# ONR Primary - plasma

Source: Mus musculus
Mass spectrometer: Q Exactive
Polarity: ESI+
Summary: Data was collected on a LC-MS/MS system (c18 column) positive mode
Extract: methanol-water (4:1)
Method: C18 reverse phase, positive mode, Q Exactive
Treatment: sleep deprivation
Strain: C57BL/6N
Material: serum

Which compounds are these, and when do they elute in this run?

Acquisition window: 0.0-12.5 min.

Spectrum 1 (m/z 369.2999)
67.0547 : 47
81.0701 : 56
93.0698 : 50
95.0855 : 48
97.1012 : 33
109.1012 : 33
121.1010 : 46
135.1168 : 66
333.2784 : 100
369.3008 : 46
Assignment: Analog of FA 20:3;O2; mass difference +30.0470, +C2H6. 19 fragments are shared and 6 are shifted. That gives C22H40O4 ([M+H]+). The link is tentative. Retention 400 s.
Peak formulas, by exact mass: 369.3008 C22H41O4+ precursor; 333.2784 C22H37O2+; 135.1168 C10H15+; 121.1010 C9H13+; 109.1012 C8H13+; 97.1012 C7H13+; 95.0855 C7H11+; 93.0698 C7H9+; 81.0701 C6H9+; 67.0547 C5H7+

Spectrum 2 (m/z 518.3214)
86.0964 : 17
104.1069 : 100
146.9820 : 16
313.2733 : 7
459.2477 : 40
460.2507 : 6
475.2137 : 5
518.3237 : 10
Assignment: Lipid LPC 16:0 (C24H50NO7P, [M+Na]+), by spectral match. Retention 381 s.
Peak formulas, by exact mass: 518.3237 C24H50NNaO7P+ precursor; 459.2477 C21H41NaO7P+; 313.2733 C19H37O3+; 146.9820 C2H5NaO4P+; 104.1069 C5H14NO+; 86.0964 C5H12N+

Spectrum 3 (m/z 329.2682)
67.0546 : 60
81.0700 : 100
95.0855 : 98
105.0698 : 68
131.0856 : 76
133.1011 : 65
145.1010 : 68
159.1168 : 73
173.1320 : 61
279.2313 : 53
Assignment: The ion is C19H37O4+. Retention 403 s.
Peak formulas, by exact mass: 279.2313 C18H31O2+; 173.1320 C13H17+; 159.1168 C12H15+; 145.1010 C11H13+; 133.1011 C10H13+; 131.0856 C10H11+; 105.0698 C8H9+; 95.0855 C7H11+; 81.0700 C6H9+; 67.0546 C5H7+

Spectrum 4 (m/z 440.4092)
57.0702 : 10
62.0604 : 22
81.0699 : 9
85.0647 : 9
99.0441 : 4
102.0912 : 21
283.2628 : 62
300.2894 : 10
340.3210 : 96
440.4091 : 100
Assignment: C27H54NO3+; most likely C27H53NO3 as [M+H]+. No structure assigned. Class: Fatty Acyls. Retention 430 s.
Peak formulas, by exact mass: 440.4091 C27H54NO3+ precursor; 340.3210 C21H42NO2+; 300.2894 C18H38NO2+; 283.2628 C18H35O2+; 102.0912 C5H12NO+; 99.0441 C5H7O2+; 85.0647 C5H9O+; 81.0699 C6H9+; 62.0604 C2H8NO+; 57.0702 C4H9+
Ranked candidates for C27H53NO3 [M+H]+: CCCCCCCCCCCCCCCC(=O)OCCN1C(C)(C)CC(O)CC1(C)C (in silico) (0.20); something else (0.80)

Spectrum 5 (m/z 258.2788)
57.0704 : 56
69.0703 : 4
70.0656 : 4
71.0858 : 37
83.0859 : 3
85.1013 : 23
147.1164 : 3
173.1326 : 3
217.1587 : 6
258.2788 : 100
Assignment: The ion is C16H36NO+. Retention 402 s.
Peak formulas, by exact mass: 258.2788 C16H36NO+ precursor; 85.1013 C6H13+; 83.0859 C6H11+; 71.0858 C5H11+; 70.0656 C4H8N+; 69.0703 C5H9+; 57.0704 C4H9+

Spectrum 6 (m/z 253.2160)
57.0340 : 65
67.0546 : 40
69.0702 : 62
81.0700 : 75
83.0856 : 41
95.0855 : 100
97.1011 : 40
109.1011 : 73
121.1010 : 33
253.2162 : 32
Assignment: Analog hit: FA 18:1;O2 | [M+H-H2O]+ | delta -44.0262 | -C2H4O. 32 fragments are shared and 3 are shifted. That gives C16H29O2+. The formula is firmer than the structure. Retention 380 s.
Peak formulas, by exact mass: 253.2162 C16H29O2+ precursor; 121.1010 C9H13+; 109.1011 C8H13+; 97.1011 C7H13+; 95.0855 C7H11+; 83.0856 C6H11+; 81.0700 C6H9+; 69.0702 C5H9+; 67.0546 C5H7+; 57.0340 C3H5O+

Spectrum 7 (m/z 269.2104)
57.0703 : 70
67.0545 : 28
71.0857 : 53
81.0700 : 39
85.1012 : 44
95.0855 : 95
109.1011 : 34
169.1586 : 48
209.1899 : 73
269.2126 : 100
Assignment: Level 3: related to the [M+H-H2O]+ ion of 8-hydroxy-8-(3-octyloxiran-2-yl)octanoic acid, CCCCCCCCC1OC1C(O)CCCCCCC(=O)O, with -C2H4 (-28.0313 Da). (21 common, 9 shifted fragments) That gives C16H29O3+. The scaffold is a hypothesis. Retention 361 s.
Peak formulas, by exact mass: 269.2126 C16H29O3+ precursor; 109.1011 C8H13+; 95.0855 C7H11+; 85.1012 C6H13+; 81.0700 C6H9+; 71.0857 C5H11+; 67.0545 C5H7+; 57.0703 C4H9+

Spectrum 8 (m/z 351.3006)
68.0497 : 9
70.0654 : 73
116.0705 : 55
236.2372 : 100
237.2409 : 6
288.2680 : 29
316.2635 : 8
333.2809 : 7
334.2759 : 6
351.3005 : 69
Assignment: C21H39N2O2+ fits the precursor and fragments; [M+H]+ of C21H38N2O2. Structure not assigned. Retention 373 s.
Peak formulas, by exact mass: 351.3005 C21H39N2O2+ precursor; 316.2635 C21H34NO+; 288.2680 C20H34N+; 236.2372 C16H30N+; 116.0705 C5H10NO2+; 70.0654 C4H8N+; 68.0497 C4H6N+

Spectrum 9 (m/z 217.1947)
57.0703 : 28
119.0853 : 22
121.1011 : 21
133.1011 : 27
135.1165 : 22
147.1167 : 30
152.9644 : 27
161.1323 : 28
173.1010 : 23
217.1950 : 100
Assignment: The ion is C16H25+. Retention 407 s.
Peak formulas, by exact mass: 217.1950 C16H25+ precursor; 161.1323 C12H17+; 147.1167 C11H15+; 135.1165 C10H15+; 133.1011 C10H13+; 121.1011 C9H13+; 119.0853 C9H11+; 57.0703 C4H9+

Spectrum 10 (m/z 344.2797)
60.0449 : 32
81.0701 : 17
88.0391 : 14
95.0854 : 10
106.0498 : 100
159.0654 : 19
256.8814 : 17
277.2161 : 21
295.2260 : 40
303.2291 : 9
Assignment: [M+H]+ of C19H37NO4. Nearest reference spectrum Ser-C16:0, CCCCCCCCCCCCCCCC(=O)NC(CO)C(=O)O; the fit is partial, so an isomer is as likely. Branching and double-bond position are not determined by this spectrum. Retention 418 s.
Peak formulas, by exact mass: 106.0498 C3H8NO3+; 95.0854 C7H11+; 88.0391 C3H6NO2+; 81.0701 C6H9+; 60.0449 C2H6NO+

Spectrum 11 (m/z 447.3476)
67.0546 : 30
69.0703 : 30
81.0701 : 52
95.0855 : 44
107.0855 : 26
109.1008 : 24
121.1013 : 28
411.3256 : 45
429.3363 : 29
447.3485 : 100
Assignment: The ion is C28H47O4+. Retention 424 s.
Peak formulas, by exact mass: 447.3485 C28H47O4+ precursor; 429.3363 C28H45O3+; 411.3256 C28H43O2+; 121.1013 C9H13+; 109.1008 C8H13+; 107.0855 C8H11+; 95.0855 C7H11+; 81.0701 C6H9+; 69.0703 C5H9+; 67.0546 C5H7+

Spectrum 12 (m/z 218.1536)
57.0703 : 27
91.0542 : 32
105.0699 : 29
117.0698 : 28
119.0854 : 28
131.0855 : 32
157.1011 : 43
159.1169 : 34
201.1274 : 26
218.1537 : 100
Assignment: The ion is C14H20NO+. Retention 396 s.
Peak formulas, by exact mass: 218.1537 C14H20NO+ precursor; 201.1274 C14H17O+; 159.1169 C12H15+; 157.1011 C12H13+; 131.0855 C10H11+; 119.0854 C9H11+; 117.0698 C9H9+; 105.0699 C8H9+; 91.0542 C7H7+; 57.0703 C4H9+
